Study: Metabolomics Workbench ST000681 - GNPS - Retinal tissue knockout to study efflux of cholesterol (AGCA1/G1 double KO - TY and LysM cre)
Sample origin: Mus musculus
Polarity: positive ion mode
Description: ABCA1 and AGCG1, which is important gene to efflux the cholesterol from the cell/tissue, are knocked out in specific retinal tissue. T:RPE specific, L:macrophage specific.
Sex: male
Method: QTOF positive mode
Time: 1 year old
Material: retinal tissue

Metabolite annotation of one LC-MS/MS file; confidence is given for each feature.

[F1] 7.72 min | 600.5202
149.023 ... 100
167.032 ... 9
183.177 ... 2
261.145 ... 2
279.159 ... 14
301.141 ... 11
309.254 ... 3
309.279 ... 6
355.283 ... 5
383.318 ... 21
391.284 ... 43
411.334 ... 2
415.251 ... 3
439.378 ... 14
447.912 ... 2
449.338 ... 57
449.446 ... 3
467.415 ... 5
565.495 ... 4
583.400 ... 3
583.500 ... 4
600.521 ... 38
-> Level 3: TG 32:0 | C35H66O6 | [M+NH4]+.
Peak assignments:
  149.023: C8H5O3+
  279.159: C16H23O4+
  309.279: C20H37O2+
  355.283: C21H39O4+
  383.318: C23H43O4+
  439.378: C27H51O4+
  600.521: C35H70NO6+ (precursor)

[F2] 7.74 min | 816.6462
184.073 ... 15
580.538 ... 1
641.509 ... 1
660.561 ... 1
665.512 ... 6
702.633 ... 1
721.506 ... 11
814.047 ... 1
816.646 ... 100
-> phosphatidylcholine; PC 38:1; C46H90NO8P; [M+H]+. Only the total of carbons and double bonds is known.
Peak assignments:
  184.073: C5H15NO4P+
  641.509: C34H74O8P+
  665.512: C36H74O8P+
  816.646: C46H91NO8P+ (precursor)

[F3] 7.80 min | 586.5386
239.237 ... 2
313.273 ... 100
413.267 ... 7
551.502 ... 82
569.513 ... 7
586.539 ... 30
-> [M+NH4]+ of DG 16:0_16:0, C35H68O5 (rule-based lipid annotation). The spectrum gives chain length, not branching or attachment site.
Peak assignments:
  313.273: C19H37O3+
  551.502: C35H67O4+ (loss of H2O + NH3)
  569.513: C35H69O5+ (loss of NH3)
  586.539: C35H72NO5+ (precursor)

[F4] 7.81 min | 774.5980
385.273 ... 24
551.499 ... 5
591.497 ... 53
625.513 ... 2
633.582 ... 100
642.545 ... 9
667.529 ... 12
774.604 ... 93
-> phosphatidylethanolamine; PE 38:1; C43H84NO8P; [M+H]+.
Peak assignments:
  591.497: C37H67O5+
  633.582: C41H77O4+
  642.545: C41H72NO4+
  667.529: C36H76O8P+
  774.604: C43H85NO8P+ (precursor)

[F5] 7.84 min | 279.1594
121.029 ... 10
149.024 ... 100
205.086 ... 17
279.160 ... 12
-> Ion C16H23O4+, likely [M+H]+ of C16H22O4; structure open. Class: Benzene and substituted derivatives. Estimated probability 0.91.
Peak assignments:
  121.029: C7H5O2+
  149.024: C8H5O3+
  205.086: C12H13O3+ (loss of C4H10O)
  279.160: C16H23O4+ (precursor)
Chance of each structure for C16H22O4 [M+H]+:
  Octyl hydrogen phthalate, CCCCCCCCOC(=O)c1ccccc1C(=O)O 0.30
  Dibutyl phthalate, CCCCOC(=O)c1ccccc1C(=O)OCCCC 0.11
  Diisobutyl phthalate, CC(C)COC(=O)c1ccccc1C(=O)OCC(C)C 0.05
  Butyl isobutyl phthalate, CCCCOC(=O)c1ccccc1C(=O)OCC(C)C 0.03
  something else 0.51

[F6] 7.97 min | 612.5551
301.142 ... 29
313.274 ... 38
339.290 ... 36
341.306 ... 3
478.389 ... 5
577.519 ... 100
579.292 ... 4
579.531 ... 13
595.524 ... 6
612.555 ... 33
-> Fragments are those of a diacylglycerol. Mass fits DG 16:0_18:1, C37H70O5, as [M+NH4]+. Double-bond positions are not determined.
Peak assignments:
  313.274: C19H37O3+
  339.290: C21H39O3+
  577.519: C37H69O4+ (loss of H2O + NH3)
  612.555: C37H74NO5+ (precursor)

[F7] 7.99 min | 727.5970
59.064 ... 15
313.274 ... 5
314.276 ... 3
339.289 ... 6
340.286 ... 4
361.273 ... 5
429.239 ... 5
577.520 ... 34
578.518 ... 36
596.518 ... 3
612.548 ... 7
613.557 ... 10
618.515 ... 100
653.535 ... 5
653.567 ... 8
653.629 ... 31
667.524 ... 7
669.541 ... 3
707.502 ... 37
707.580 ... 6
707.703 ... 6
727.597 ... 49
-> Composition C45H79N2O5+; not identified further. Another ion of the same compound would help confirm this. Estimated probability 0.94.
Peak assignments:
  313.274: C19H37O3+
  339.289: C21H39O3+
  577.520: C37H69O4+
  618.515: C38H68NO5+
  653.567: C42H73N2O3+ (loss of C3H6O2)
  727.597: C45H79N2O5+ (precursor)

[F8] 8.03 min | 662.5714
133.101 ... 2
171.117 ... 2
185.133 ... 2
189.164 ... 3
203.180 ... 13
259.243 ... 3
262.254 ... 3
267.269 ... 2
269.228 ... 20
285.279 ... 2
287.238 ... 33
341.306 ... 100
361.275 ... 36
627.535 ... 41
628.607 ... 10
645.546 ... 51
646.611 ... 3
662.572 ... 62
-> [M+NH4]+ of DG 18:0_20:4, C41H72O5 (rule-based lipid annotation). Double-bond positions are not determined.
Peak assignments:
  203.180: C15H23+
  269.228: C20H29+
  287.238: C20H31O+
  341.306: C21H41O3+
  361.275: C23H37O3+
  627.535: C41H71O4+ (loss of H2O + NH3)
  645.546: C41H73O5+ (loss of NH3)
  662.572: C41H76NO5+ (precursor)
